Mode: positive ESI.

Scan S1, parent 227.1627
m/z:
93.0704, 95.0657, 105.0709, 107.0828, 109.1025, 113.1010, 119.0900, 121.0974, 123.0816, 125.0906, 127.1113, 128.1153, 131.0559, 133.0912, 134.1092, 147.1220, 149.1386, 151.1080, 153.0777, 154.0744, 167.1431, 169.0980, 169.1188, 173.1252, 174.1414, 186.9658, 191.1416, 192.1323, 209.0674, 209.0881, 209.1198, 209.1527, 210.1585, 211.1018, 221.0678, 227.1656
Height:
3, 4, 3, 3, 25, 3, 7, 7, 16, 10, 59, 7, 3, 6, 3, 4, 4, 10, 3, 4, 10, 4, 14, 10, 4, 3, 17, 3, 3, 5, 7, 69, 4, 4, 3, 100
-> Ion C13H23O3+, likely [M+H]+ of C13H22O3; structure open. Estimated probability 0.91. tR 3.0 min.
Peak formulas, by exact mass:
- 93.0704 C7H9+
- 105.0709 C8H9+
- 109.1025 C8H13+
- 123.0816 C8H11O+
- 127.1113 C8H15O+
- 167.1431 C11H19O+ (C2H4O2 lost)
- 191.1416 C13H19O+ (2 H2O lost)
- 209.1527 C13H21O2+ (H2O lost)
- 227.1656 C13H23O3+ precursor

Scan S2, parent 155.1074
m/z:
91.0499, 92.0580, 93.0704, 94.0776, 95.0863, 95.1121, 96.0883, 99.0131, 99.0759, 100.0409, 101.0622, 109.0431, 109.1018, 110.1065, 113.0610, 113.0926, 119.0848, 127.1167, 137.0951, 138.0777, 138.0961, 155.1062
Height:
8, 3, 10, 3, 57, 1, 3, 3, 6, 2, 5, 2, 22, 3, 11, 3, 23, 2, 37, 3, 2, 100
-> Ion formula C9H15O2+; adduct and structure open. Estimated probability 1.00. tR 3.5 min.
Peak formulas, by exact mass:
- 93.0704 C7H9+ (C2H6O2 lost)
- 95.0863 C7H11+ (C2H4O2 lost)
- 109.1018 C8H13+ (CH2O2 lost)
- 113.0610 C6H9O2+ (C3H6 lost)
- 119.0848 C9H11+ (2 H2O lost)
- 137.0951 C9H13O+ (H2O lost)
- 155.1062 C9H15O2+ precursor

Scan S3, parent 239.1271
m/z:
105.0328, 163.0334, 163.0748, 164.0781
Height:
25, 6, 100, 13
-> Ion C13H19O4+, likely [M+H]+ of C13H18O4; structure open. Likely class: Benzene and substituted derivatives. Estimated probability 1.00. tR 3.9 min.
Peak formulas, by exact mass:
- 105.0328 C7H5O+
- 163.0748 C10H11O2+ (C3H8O2 lost)
Chance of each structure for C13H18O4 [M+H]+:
- 1-(2-hydroxypropoxy)propan-2-yl benzoate, CC(O)COCC(C)OC(=O)c1ccccc1, p=0.30
- 3-(3-hydroxypropoxy)propyl benzoate, O=C(OCCCOCCCO)c1ccccc1, p=0.12
- 2-(2-hydroxypropoxy)propyl benzoate, CC(O)COC(C)COC(=O)c1ccccc1, p=0.06
- 1-(1-hydroxypropan-2-yloxy)propan-2-yl benzoate, CC(CO)OCC(C)OC(=O)c1ccccc1, p=0.06
- 2-(1-hydroxypropan-2-yloxy)propyl benzoate, CC(CO)OC(C)COC(=O)c1ccccc1, p=0.03
- none of these, p=0.43

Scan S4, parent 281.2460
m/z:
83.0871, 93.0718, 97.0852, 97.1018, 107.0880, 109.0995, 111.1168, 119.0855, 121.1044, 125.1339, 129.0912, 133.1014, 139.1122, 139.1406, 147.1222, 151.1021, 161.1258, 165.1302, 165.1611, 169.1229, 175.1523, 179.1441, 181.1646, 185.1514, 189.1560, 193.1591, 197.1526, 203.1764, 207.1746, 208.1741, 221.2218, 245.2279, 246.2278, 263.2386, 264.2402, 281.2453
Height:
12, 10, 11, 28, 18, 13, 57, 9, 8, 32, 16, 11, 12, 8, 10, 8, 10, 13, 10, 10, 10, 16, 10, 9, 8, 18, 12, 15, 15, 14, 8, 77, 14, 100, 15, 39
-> Ion formula C18H33O2+; adduct and structure open. Estimated probability 1.00. tR 6.1 min.
Peak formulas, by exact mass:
- 83.0871 C6H11+
- 97.1018 C7H13+
- 109.0995 C8H13+
- 111.1168 C8H15+
- 119.0855 C9H11+
- 125.1339 C9H17+
- 129.0912 C7H13O2+
- 133.1014 C10H13+
- 139.1122 C9H15O+
- 169.1229 C10H17O2+
- 179.1441 C12H19O+
- 193.1591 C13H21O+ (C5H12O lost)
- 197.1526 C12H21O2+ (C6H12 lost)
- 207.1746 C14H23O+ (C4H10O lost)
- 245.2279 C18H29+ (2 H2O lost)
- 263.2386 C18H31O+ (H2O lost)
- 281.2453 C18H33O2+ precursor

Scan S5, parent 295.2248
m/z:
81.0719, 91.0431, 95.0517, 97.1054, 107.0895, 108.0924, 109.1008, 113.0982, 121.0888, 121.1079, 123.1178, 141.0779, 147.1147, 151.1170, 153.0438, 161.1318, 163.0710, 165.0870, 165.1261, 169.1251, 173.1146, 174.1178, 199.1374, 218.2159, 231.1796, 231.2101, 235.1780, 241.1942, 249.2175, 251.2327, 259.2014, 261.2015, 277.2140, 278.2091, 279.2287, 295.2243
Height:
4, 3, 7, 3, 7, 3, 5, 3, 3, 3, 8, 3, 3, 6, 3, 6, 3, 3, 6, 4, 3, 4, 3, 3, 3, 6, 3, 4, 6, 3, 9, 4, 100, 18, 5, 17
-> Ion formula C18H31O3+; adduct and structure open. Likely class: Fatty Acyls. Estimated probability 0.98. tR 6.2 min.
Peak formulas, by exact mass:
- 109.1008 C8H13+
- 123.1178 C9H15+
- 161.1318 C12H17+
- 165.1261 C11H17O+
- 231.2101 C17H27+ (CH2O2 + H2O lost)
- 241.1942 C18H25+ (3 H2O lost)
- 277.2140 C18H29O2+ (H2O lost)
- 295.2243 C18H31O3+ precursor

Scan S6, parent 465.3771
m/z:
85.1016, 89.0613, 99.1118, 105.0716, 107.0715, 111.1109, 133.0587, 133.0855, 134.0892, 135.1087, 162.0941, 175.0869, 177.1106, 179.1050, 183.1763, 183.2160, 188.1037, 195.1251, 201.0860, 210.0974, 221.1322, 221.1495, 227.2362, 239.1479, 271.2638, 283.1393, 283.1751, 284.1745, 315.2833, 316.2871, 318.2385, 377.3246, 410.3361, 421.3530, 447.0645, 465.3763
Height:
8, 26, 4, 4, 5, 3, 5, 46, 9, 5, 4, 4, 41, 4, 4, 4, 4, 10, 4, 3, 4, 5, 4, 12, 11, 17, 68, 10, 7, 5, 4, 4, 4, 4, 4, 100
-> Ion C25H53O7+, likely [M+H]+ of C25H52O7; structure open. Estimated probability 0.93. tR 6.7 min.
Peak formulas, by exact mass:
- 85.1016 C6H13+
- 105.0716 C8H9+
- 107.0715 C4H11O3+
- 179.1050 C11H15O2+
- 183.1763 C12H23O+
- 227.2362 C15H31O+
- 239.1479 C10H23O6+
- 271.2638 C17H35O2+
- 283.1751 C12H27O7+
- 377.3246 C21H45O5+ (C4H8O2 lost)
- 421.3530 C23H49O6+ (C2H4O lost)
- 465.3763 C25H53O7+ precursor
Chance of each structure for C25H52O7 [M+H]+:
- CCCCCCCCCCCCCOCCOCCOCCOCCOCCOCCO, p=0.34
- CC(C)CCCCCCCCCCOCCOCCOCCOCCOCCOCCO, p=0.13
- none of these, p=0.53

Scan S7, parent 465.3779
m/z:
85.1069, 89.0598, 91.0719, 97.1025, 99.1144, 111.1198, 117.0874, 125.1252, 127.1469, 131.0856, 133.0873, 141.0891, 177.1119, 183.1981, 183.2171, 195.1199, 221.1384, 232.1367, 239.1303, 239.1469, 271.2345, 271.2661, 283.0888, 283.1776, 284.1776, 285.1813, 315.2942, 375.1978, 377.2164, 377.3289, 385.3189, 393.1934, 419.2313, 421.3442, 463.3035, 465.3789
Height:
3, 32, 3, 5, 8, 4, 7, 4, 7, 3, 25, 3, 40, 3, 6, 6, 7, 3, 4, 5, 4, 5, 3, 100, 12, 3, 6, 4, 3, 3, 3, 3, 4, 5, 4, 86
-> Ion C25H53O7+, likely [M+H]+ of C25H52O7; structure open. Estimated probability 0.95. tR 6.7 min.
Peak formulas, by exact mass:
- 97.1025 C7H13+
- 127.1469 C9H19+
- 239.1469 C10H23O6+
- 271.2661 C17H35O2+
- 283.1776 C12H27O7+
- 465.3789 C25H53O7+ precursor
Chance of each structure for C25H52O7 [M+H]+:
- CCCCCCCCCCCCCOCCOCCOCCOCCOCCOCCO, p=0.34
- CC(C)CCCCCCCCCCOCCOCCOCCOCCOCCOCCO, p=0.13
- none of these, p=0.53

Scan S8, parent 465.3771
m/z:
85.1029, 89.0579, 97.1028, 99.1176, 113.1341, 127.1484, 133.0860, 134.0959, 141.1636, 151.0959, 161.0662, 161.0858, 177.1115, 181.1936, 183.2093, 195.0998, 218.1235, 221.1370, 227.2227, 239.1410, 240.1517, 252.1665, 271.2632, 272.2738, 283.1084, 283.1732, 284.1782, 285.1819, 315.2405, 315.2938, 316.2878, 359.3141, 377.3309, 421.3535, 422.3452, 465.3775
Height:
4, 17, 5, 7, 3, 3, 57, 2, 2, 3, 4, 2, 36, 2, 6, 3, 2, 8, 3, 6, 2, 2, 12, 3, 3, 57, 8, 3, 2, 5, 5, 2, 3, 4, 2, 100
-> Ion C25H53O7+, likely [M+H]+ of C25H52O7; structure open. Estimated probability 0.96. tR 6.8 min.
Peak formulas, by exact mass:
- 85.1029 C6H13+
- 97.1028 C7H13+
- 99.1176 C7H15+
- 113.1341 C8H17+
- 127.1484 C9H19+
- 151.0959 C6H15O4+
- 181.1936 C13H25+
- 183.2093 C13H27+
- 195.0998 C11H15O3+
- 271.2632 C17H35O2+
- 283.1732 C12H27O7+
- 421.3535 C23H49O6+ (C2H4O lost)
- 465.3775 C25H53O7+ precursor
Chance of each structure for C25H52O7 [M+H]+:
- CCCCCCCCCCCCCOCCOCCOCCOCCOCCOCCO, p=0.34
- CC(C)CCCCCCCCCCOCCOCCOCCOCCOCCOCCO, p=0.13
- none of these, p=0.53

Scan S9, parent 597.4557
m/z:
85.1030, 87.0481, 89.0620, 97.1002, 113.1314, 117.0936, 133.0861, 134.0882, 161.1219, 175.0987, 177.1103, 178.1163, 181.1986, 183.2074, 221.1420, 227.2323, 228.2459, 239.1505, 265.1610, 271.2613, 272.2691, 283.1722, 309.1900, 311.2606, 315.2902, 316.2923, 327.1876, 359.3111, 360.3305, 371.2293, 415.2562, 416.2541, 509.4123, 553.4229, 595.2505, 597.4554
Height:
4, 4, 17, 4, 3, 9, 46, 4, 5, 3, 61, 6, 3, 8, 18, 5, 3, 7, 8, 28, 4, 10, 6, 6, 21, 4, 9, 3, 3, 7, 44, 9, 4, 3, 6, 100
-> Ion C31H65O10+, likely [M+H]+ of C31H64O10; structure open. Likely class: Organooxygen compounds. Estimated probability 0.94. tR 6.8 min.
Peak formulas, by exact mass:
- 85.1030 C6H13+
- 97.1002 C7H13+
- 113.1314 C8H17+
- 133.0861 C6H13O3+
- 177.1103 C8H17O4+
- 239.1505 C10H23O6+
- 265.1610 C19H21O+
- 271.2613 C17H35O2+
- 309.1900 C14H29O7+
- 311.2606 C19H35O3+
- 315.2902 C19H39O3+
- 371.2293 C16H35O9+
- 415.2562 C18H39O10+
- 597.4554 C31H65O10+ precursor
Chance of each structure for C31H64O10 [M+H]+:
- CCCCCCCCCCCCCOCCOCCOCCOCCOCCOCCOCCOCCOCCO, p=0.16
- CC(C)CCCCCCCCCCOCCOCCOCCOCCOCCOCCOCCOCCOCCO, p=0.05
- none of these, p=0.79

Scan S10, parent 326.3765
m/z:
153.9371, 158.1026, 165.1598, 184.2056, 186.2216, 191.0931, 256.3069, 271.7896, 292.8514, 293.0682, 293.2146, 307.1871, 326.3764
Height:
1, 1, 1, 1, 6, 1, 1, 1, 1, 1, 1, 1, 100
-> [M]+ of C22H48N: Didecyl-dimethylammonium, CCCCCCCCCC[N+](C)(C)CCCCCCCCCC, or an isomer much like it. Likely class: Organonitrogen compounds. Estimated probability 0.96. tR 6.8 min.
Peak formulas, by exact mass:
- 184.2056 C12H26N+
- 186.2216 C12H28N+
- 326.3764 C22H48N+ precursor
Chance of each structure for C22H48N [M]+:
- Didecyl-dimethylammonium, CCCCCCCCCC[N+](C)(C)CCCCCCCCCC, p=0.44
- decyl-dimethyl-(8-methylnonyl)azanium, CCCCCCCCCC[N+](C)(C)CCCCCCCC(C)C, p=0.04
- none of these, p=0.52

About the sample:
Organism: Homo sapiens
Mass spectrometer: maXis
Preparation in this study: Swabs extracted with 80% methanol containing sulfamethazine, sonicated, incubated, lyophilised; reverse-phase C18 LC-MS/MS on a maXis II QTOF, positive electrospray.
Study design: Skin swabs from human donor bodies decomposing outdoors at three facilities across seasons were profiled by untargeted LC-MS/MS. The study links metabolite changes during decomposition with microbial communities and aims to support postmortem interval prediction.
This injection: extract: 80% methanol; treatment: decomposition of donor body outdoors; method: reverse phase C18, positive ESI, maXis II; clinical group: deceased; material: skin swab
Data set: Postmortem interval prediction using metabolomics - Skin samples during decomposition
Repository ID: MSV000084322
